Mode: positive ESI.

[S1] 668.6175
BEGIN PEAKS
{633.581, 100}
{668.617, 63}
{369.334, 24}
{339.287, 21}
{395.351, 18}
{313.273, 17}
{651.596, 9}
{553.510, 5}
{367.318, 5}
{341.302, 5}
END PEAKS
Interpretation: [M+NH4]+ of DG 38:1, C41H78O5 (rule-based lipid annotation). Only the total of carbons and double bonds is known. RT = 8.8 min.
Peak assignments: 313.273 = C19H37O3+; 339.287 = C21H39O3+; 367.318 = C23H43O3+; 369.334 = C23H45O3+; 395.351 = C25H47O3+; 633.581 = C41H77O4+; 668.617 = C41H82NO5+ precursor

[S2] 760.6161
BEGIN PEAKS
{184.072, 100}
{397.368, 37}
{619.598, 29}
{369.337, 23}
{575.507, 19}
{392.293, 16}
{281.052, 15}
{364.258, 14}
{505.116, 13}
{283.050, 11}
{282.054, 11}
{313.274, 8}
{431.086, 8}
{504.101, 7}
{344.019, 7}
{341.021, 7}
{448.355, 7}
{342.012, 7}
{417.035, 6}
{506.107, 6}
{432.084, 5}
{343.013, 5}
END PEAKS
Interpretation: Ion formula C43H87NO7P+; adduct and structure open. Class: Glycerophospholipids. Estimated probability 0.93. RT = 8.5 min.
Peak assignments: 184.072 = C5H15NO4P+; 313.274 = C19H37O3+; 369.337 = C23H45O3+; 397.368 = C25H49O3+; 448.355 = C24H51NO4P+; 619.598 = C41H79O3+

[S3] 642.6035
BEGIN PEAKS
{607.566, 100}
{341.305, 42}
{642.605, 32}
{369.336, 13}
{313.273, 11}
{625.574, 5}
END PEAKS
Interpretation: diacylglycerol; DG 18:0_18:0; C39H76O5; [M+NH4]+. RT = 8.8 min.
Peak assignments: 313.273 = C19H37O3+; 341.305 = C21H41O3+; 369.336 = C23H45O3+; 607.566 = C39H75O4+; 625.574 = C39H77O5+; 642.605 = C39H80NO5+ precursor

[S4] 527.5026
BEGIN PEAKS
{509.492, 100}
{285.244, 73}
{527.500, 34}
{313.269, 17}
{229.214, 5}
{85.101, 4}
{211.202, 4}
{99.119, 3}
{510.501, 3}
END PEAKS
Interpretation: Ion formula C33H67O4+; adduct and structure open. Class: Glycerolipids. Estimated probability 0.98. RT = 7.9 min.
Peak assignments: 85.101 = C6H13+; 285.244 = C17H33O3+; 509.492 = C33H65O3+; 527.500 = C33H67O4+ precursor

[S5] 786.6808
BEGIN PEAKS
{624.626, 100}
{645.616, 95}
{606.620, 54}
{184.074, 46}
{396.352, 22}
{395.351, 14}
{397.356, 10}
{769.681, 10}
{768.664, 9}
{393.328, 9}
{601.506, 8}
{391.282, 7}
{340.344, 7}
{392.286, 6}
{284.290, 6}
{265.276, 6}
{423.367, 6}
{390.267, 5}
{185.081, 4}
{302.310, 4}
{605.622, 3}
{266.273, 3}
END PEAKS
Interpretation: C46H91NO8, [M+H]+: HexCer 40:0;O2 or an isomer (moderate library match). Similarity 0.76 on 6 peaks. RT = 8.1 min.
Peak assignments: 184.074 = C9H12O4+•; 624.626 = C40H82NO3+; 645.616 = C43H81O3+

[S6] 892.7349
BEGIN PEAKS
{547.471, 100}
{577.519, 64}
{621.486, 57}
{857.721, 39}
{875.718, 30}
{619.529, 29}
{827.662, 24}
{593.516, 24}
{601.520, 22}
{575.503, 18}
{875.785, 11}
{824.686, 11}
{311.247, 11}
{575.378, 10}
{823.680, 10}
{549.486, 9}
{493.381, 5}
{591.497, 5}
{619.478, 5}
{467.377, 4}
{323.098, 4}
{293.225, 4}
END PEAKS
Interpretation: Ion formula C57H98NO6+; adduct and structure open. Class: Glycerolipids. Estimated probability 0.98. RT = 9.9 min.
Peak assignments: 547.471 = C35H63O4+; 549.486 = C35H65O4+; 575.503 = C37H67O4+; 577.519 = C37H69O4+; 591.497 = C37H67O5+; 601.520 = C39H69O4+; 619.529 = C39H71O5+; 621.486 = C41H65O4+; 823.680 = C53H91O6+; 824.686 = C56H90NO3+; 857.721 = C57H95NO4+•

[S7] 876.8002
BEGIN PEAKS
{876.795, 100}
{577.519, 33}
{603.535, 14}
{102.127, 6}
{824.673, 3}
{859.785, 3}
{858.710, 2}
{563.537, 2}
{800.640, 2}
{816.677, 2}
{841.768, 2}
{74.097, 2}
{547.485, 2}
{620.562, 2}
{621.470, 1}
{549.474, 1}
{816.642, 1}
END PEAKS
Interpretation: Ion formula C55H106NO6+; adduct and structure open. Class: Glycerolipids. Estimated probability 1.00. RT = 9.8 min.
Peak assignments: 563.537 = C37H71O3+; 577.519 = C37H69O4+; 603.535 = C39H71O4+; 620.562 = C39H74NO4+; 841.768 = C55H101O5+; 876.795 = C55H106NO6+ precursor

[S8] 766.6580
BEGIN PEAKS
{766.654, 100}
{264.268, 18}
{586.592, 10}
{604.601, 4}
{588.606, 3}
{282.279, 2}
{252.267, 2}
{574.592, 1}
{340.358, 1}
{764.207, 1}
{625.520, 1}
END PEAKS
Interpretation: Ion formula C46H88NO7+; adduct and structure open. Estimated probability 0.96. RT = 7.9 min.
Peak assignments: 252.267 = C17H34N+; 264.268 = C18H34N+; 282.279 = C18H36NO+; 574.592 = C39H76NO+; 586.592 = C40H76NO+; 588.606 = C40H78NO+; 604.601 = C40H78NO2+; 766.654 = C46H88NO7+ precursor

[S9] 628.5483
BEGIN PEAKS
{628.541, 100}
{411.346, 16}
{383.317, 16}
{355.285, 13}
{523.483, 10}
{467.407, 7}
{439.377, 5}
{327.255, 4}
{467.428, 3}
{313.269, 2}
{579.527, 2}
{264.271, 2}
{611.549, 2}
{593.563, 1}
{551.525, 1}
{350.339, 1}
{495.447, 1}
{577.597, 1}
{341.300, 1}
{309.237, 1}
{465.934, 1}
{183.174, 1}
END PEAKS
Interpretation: Level 4: C37H74NO6+. RT = 8.3 min.
Peak assignments: 183.174 = C12H23O+; 327.255 = C22H33NO+•; 350.339 = C23H44NO+; 355.285 = C21H39O4+; 383.317 = C23H43O4+; 411.346 = C25H47O4+; 439.377 = C27H51O4+; 467.407 = C29H55O4+

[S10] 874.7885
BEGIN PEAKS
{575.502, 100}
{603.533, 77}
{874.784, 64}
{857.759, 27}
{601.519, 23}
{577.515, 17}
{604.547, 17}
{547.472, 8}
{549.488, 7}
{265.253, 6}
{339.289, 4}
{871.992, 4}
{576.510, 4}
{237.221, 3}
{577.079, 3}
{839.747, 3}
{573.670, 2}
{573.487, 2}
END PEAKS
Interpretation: Level 3: TG 52:3 | C55H100O6 | [M+NH4]+. RT = 10.3 min.
Peak assignments: 265.253 = C18H33O+; 339.289 = C21H39O3+; 547.472 = C35H63O4+; 549.488 = C35H65O4+; 575.502 = C37H67O4+; 577.515 = C37H69O4+; 601.519 = C39H69O4+; 603.533 = C39H71O4+; 604.547 = C35H74NO6+; 857.759 = C55H101O6+; 874.784 = C55H104NO6+ precursor

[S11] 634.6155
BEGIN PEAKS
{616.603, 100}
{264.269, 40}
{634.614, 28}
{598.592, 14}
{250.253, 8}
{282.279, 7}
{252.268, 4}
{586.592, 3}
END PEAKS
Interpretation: Cer 18:1;O2/23:1, C41H79NO3, [M+H]+; ceramide by its class-specific fragments. RT = 8.2 min.
Peak assignments: 250.253 = C17H32N+; 252.268 = C17H34N+; 264.269 = C18H34N+; 282.279 = C18H36NO+; 598.592 = C41H76NO+; 616.603 = C41H78NO2+; 634.614 = C41H80NO3+ precursor

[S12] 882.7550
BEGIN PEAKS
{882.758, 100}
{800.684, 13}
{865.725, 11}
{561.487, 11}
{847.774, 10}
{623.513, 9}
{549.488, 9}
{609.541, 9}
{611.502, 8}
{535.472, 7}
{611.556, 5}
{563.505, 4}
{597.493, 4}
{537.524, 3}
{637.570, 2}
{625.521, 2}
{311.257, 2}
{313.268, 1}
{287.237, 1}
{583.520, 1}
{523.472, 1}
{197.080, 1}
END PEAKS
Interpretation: Ion formula C56H100NO6+; adduct and structure open. Estimated probability 0.97. RT = 10.0 min.
Peak assignments: 197.080 = C10H13O4+; 287.237 = C20H31O+; 311.257 = C19H35O3+; 523.472 = C33H63O4+; 535.472 = C34H63O4+; 537.524 = C35H69O3+; 549.488 = C35H65O4+; 561.487 = C36H65O4+; 609.541 = C38H73O5+; 611.502 = C40H67O4+; 623.513 = C37H69NO6+•; 625.521 = C41H69O4+; 800.684 = C51H92O6+•; 865.725 = C56H97O6+; 882.758 = C56H100NO6+ precursor

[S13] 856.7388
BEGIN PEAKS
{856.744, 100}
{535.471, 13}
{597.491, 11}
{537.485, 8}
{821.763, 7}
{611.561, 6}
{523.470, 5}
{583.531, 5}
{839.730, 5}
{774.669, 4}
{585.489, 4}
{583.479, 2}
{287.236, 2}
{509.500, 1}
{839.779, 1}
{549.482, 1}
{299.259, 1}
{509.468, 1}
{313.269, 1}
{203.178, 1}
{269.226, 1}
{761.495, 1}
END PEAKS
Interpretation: Ion formula C54H98NO6+; adduct and structure open. Class: Glycerolipids. Estimated probability 0.99. RT = 10.0 min.
Peak assignments: 203.178 = C15H23+; 269.226 = C20H29+; 287.236 = C20H31O+; 299.259 = C18H35O3+; 509.468 = C36H61O+; 523.470 = C33H63O4+; 535.471 = C34H63O4+; 537.485 = C34H65O4+; 583.531 = C36H71O5+; 585.489 = C38H65O4+; 597.491 = C39H65O4+; 611.561 = C38H75O5+; 774.669 = C49H90O6+•; 839.730 = C54H97NO5+•; 856.744 = C54H98NO6+ precursor

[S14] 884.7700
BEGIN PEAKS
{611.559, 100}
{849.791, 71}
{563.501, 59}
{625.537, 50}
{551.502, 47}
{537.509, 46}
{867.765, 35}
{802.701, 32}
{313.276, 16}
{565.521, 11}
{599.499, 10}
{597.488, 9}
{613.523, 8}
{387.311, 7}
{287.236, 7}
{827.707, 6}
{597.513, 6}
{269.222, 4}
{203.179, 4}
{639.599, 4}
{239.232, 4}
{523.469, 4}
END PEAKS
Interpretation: Ion formula C56H102NO6+; adduct and structure open. Estimated probability 0.92. RT = 10.3 min.
Peak assignments: 203.179 = C15H23+; 287.236 = C20H31O+; 313.276 = C22H35N+•; 387.311 = C22H43O5+; 551.502 = C35H67O4+; 563.501 = C36H67O4+; 597.488 = C39H65O4+; 599.499 = C39H67O4+; 611.559 = C38H75O5+; 625.537 = C38H73O6+; 827.707 = C53H95O6+; 867.765 = C56H101NO5+•

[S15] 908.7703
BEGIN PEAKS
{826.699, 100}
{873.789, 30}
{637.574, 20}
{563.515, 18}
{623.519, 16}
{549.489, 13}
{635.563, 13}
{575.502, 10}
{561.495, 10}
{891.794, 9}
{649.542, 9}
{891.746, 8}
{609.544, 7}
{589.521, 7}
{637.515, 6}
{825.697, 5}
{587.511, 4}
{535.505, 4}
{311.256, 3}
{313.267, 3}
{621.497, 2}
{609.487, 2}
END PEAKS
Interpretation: C58H102NO6+; most likely C58H98O6 as [M+NH4]+. No structure assigned. Class: Glycerolipids. Estimated probability 0.92. RT = 10.1 min.
Peak assignments: 549.489 = C35H65O4+; 563.515 = C40H67O+; 575.502 = C37H67O4+; 609.544 = C38H73O5+; 637.515 = C42H69O4+; 637.574 = C40H77O5+; 825.697 = C53H93O6+; 826.699 = C53H94O6+•; 891.746 = C58H99O6+

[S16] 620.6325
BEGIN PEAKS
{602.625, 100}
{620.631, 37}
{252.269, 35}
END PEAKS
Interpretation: Level 4: C41H82NO2+. RT = 9.1 min.
Peak assignments: 252.269 = C17H34N+; 602.625 = C41H80NO+; 620.631 = C41H82NO2+ precursor

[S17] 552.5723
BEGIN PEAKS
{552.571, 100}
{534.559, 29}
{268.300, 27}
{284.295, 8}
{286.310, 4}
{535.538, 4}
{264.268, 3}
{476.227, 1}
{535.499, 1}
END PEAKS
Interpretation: C36H74NO2+; most likely C36H73NO2 as [M+H]+. No structure assigned. Estimated probability 0.98. RT = 8.0 min.
Ranked candidates for C36H73NO2 [M+H]+: N-[(2S,3R)-3-hydroxyoctadecan-2-yl]octadecanamide, CCCCCCCCCCCCCCCCCC(=O)NC(C)C(O)CCCCCCCCCCCCCCC, p=30%; N-(12-hydroxyoctadecyl)octadecanamide, CCCCCCCCCCCCCCCCCC(=O)NCCCCCCCCCCCC(O)CCCCCC, p=4%; not listed, p=66%
Peak assignments: 264.268 = C18H34N+; 268.300 = C18H38N+; 284.295 = C18H38NO+; 286.310 = C18H40NO+; 534.559 = C36H72NO+; 552.571 = C36H74NO2+ precursor

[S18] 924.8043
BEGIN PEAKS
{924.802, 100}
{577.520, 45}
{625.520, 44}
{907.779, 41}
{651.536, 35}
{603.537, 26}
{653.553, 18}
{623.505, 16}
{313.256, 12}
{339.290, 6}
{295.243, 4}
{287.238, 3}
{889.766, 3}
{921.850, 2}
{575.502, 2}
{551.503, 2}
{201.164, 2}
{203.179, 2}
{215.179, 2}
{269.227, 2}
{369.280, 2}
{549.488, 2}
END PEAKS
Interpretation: Ion formula C59H106NO6+; adduct and structure open. Class: Glycerolipids. Estimated probability 1.00. RT = 10.4 min.
Peak assignments: 201.164 = C15H21+; 203.179 = C15H23+; 215.179 = C16H23+; 269.227 = C20H29+; 287.238 = C20H31O+; 295.243 = C22H31+; 339.290 = C21H39O3+; 369.280 = C25H37O2+; 551.503 = C35H67O4+; 575.502 = C37H67O4+; 577.520 = C37H69O4+; 623.505 = C41H67O4+; 625.520 = C41H69O4+; 651.536 = C43H71O4+; 653.553 = C43H73O4+; 889.766 = C59H101O5+; 907.779 = C59H103O6+; 924.802 = C59H106NO6+ precursor

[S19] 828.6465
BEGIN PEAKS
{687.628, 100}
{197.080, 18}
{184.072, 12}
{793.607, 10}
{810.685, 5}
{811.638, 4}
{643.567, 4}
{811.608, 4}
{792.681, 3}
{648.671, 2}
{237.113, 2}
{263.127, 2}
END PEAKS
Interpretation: Ion formula C47H91NO8P+; adduct and structure open. Class: Glycerophospholipids. Estimated probability 1.00. RT = 8.3 min.
Peak assignments: 184.072 = C9H12O4+•; 197.080 = C10H13O4+; 687.628 = C45H83O4+; 793.607 = C47H86O7P+

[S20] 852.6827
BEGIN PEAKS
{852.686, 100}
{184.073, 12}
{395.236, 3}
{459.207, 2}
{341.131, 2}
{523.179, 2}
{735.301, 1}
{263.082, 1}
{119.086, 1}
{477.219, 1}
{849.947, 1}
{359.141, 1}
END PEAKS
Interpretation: ether phosphatidylcholine; PC O-42:4; C50H94NO7P; [M+H]+. Only the total of carbons and double bonds is known. RT = 7.8 min.
Peak assignments: 119.086 = C9H11+; 184.073 = C5H15NO4P+; 263.082 = C14H16O3P+; 852.686 = C50H95NO7P+ precursor

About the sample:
Source: Mus musculus
Material: macrophages
Method: QTOF positive mode
Genotype: RAGE knockout
Treatment: adipocyte conditioned medium, BSA
Study: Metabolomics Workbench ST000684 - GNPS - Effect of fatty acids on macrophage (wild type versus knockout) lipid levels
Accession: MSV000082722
